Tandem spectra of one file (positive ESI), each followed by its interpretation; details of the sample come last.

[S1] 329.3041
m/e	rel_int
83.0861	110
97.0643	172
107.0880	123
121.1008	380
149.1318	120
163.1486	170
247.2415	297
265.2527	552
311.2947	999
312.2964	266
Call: C20H41O3+; most likely C20H40O3 as [M+H]+. No structure assigned. Likely class: Fatty Acyls. Confidence 0.91. Observed at 10.1 min.
Possible structures for C20H40O3 [M+H]+ (probability): 0.09 ethyl 12-hydroxyoctadecanoate, CCCCCCC(O)CCCCCCCCCCC(=O)OCC; 0.07 ethyl 10-hydroxyoctadecanoate, CCCCCCCCC(O)CCCCCCCCC(=O)OCC; 0.06 ethyl 9-hydroxyoctadecanoate, CCCCCCCCCC(O)CCCCCCCC(=O)OCC; 0.78 other
Assigned peaks: 83.0861 C6H11+; 97.0643 C6H9O+; 121.1008 C9H13+; 149.1318 C11H17+; 163.1486 C12H19+; 247.2415 C18H31+ (C2H10O3 lost); 265.2527 C18H33O+ (C2H8O2 lost); 311.2947 C20H39O2+ (H2O lost)

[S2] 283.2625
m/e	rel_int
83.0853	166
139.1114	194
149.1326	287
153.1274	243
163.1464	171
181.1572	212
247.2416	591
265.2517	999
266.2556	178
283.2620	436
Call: Composition C18H35O2+; not identified further. Confidence 1.00. Observed at 10.2 min.
Assigned peaks: 83.0853 C6H11+; 139.1114 C9H15O+; 149.1326 C11H17+; 153.1274 C10H17O+; 247.2416 C18H31+ (2 H2O lost); 265.2517 C18H33O+ (H2O lost); 283.2620 precursor

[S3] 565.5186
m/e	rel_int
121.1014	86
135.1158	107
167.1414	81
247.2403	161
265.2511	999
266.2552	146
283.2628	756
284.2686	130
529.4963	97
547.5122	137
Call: Composition C36H69O4+; not identified further. Likely class: Fatty Acyls. Confidence 1.00. Observed at 10.2 min.
Assigned peaks: 121.1014 C9H13+; 135.1158 C10H15+; 247.2403 C18H31+; 265.2511 C18H33O+; 283.2628 C18H35O2+; 529.4963 C36H65O2+ (2 H2O lost)

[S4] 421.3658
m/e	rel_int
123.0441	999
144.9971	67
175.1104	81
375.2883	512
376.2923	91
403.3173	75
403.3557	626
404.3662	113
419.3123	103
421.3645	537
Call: C27H49O3+; most likely C27H48O3 as [M+H]+. No structure assigned. Confidence 0.94. Observed at 10.3 min.
Assigned peaks: 123.0441 C7H7O2+; 175.1104 C12H15O+; 403.3557 C27H47O2+ (H2O lost); 421.3645 precursor

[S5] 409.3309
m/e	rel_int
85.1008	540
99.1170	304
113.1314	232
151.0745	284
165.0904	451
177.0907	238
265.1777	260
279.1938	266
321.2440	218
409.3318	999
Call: Level 4: C25H44O4 | [M+H]+. Observed at 10.5 min.
Assigned peaks: 85.1008 C6H13+; 99.1170 C7H15+; 113.1314 C8H17+; 151.0745 C9H11O2+; 165.0904 C10H13O2+; 177.0907 C11H13O2+; 279.1938 C17H27O3+; 409.3318 precursor

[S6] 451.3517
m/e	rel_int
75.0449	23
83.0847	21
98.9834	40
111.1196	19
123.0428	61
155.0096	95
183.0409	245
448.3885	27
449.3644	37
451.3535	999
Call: Composition C29H48NaO2+; not identified further. Another ion of the same compound would help confirm this. Confidence 0.92. Observed at 11.0 min.
Assigned peaks: 83.0847 C6H11+; 123.0428 C7H7O2+; 183.0409 C10H8NaO2+; 451.3535 precursor

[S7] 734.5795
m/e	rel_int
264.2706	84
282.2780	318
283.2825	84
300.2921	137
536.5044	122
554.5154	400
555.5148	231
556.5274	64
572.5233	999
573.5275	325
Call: C40H80NO10+; most likely C40H79NO10 as [M+H]+. No structure assigned. Likely class: Sphingolipids. Confidence 0.98. Observed at 11.6 min.
Assigned peaks: 282.2780 C18H36NO+; 536.5044 C34H66NO3+; 554.5154 C34H68NO4+; 555.5148 C38H67O2+; 556.5274 C34H70NO4+; 572.5233 C34H70NO5+

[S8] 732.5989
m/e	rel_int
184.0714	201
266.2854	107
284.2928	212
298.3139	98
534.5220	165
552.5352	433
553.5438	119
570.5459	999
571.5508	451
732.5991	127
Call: C41H82NO9+; most likely C41H81NO9 as [M+H]+. No structure assigned. Likely class: Sphingolipids. Confidence 0.95. Observed at 12.2 min.
Assigned peaks: 284.2928 C18H38NO+; 534.5220 C35H68NO2+; 552.5352 C35H70NO3+; 570.5459 C35H72NO4+; 732.5991 precursor

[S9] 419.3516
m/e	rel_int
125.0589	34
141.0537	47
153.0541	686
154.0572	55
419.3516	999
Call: C27H47O3+; most likely C27H46O3 as [M+H]+. No structure assigned. Confidence 0.91. Observed at 12.3 min.
Possible structures for C27H46O3 [M+H]+ (probability): 0.08 CCCCCCCCCCCCCCCCCCCCC1=CC(=O)C=C(OC)C1=O (in silico); 0.04 COc1c(O)cc(O)cc1CCC(C)CCCC(C)CCCC(C)CCC=C(C)C; 0.88 other
Assigned peaks: 125.0589 C7H9O2+; 141.0537 C7H9O3+; 153.0541 C8H9O3+; 419.3516 precursor

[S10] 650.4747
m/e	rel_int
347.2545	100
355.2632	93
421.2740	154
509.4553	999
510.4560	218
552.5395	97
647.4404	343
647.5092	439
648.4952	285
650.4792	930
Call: phosphatidylethanolamine; PE 29:0; C34H68NO8P; [M+H]+. Observed at 12.3 min.
Assigned peaks: 355.2632 C24H35O2+; 509.4553 C32H61O4+; 650.4792 precursor

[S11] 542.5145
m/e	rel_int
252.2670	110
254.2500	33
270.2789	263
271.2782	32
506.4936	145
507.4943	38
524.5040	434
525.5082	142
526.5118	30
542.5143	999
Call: C33H68NO4+; most likely C33H67NO4 as [M+H]+. No structure assigned. Likely class: Sphingolipids. Confidence 0.97. Observed at 12.5 min.
Assigned peaks: 252.2670 C17H34N+; 270.2789 C17H36NO+; 506.4936 C33H64NO2+ (2 H2O lost); 524.5040 C33H66NO3+ (H2O lost); 542.5143 precursor

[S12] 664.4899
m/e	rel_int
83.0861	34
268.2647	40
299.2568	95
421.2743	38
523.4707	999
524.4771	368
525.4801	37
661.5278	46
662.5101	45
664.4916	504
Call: Level 3: PE 30:0 | C35H70NO8P | [M+H]+. Observed at 12.6 min.
Assigned peaks: 299.2568 C18H35O3+; 523.4707 C33H63O4+; 664.4916 precursor

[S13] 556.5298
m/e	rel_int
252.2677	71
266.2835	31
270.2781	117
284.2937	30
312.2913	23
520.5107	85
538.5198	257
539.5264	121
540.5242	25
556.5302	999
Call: C34H70NO4+; most likely C34H69NO4 as [M+H]+. No structure assigned. Confidence 0.97. Observed at 12.8 min.
Assigned peaks: 252.2677 C17H34N+; 266.2835 C18H36N+; 270.2781 C17H36NO+; 284.2937 C18H38NO+; 538.5198 C34H68NO3+ (H2O lost); 556.5302 precursor

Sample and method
Sample origin: Mus musculus
Instrument: Bruker impact HD (Q-TOF)
Run details: time: embryonic day 17.5; material: feces
Dataset: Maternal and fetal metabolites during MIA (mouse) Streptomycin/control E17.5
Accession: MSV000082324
